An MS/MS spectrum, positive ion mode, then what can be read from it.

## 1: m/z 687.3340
ions = [(110.035, 56, "C4H4N3O+"), (183.123, 50), (211.122, 52), (212.081, 82), (217.060, 100), (223.134, 157, "C13H19O3+"), (229.134, 1000), (230.137, 119), (251.132, 269), (252.134, 40), (288.103, 40), (428.207, 60), (439.284, 194), (440.243, 95, "C27H30N5O+"), (440.287, 40), (461.281, 126), (534.216, 62), (685.369, 197)]
-> Formula only (level 4): C35H40F2N10O3, [M+H]+. Retention time: 3.2 min.

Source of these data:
Sample origin: Paenibacillus
Mass spectrometer: impact HD
Study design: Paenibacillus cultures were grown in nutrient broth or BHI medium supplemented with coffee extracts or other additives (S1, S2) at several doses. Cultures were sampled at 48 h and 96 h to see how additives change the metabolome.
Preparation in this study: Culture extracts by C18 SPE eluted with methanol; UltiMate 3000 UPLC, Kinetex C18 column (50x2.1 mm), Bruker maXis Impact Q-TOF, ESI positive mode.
Medium: BHI
Material: bacterial culture extract
Treatment: coffee extract
Time: 96 h
Project: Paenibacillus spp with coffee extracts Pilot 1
Tags: Paenibacillus, Coffee
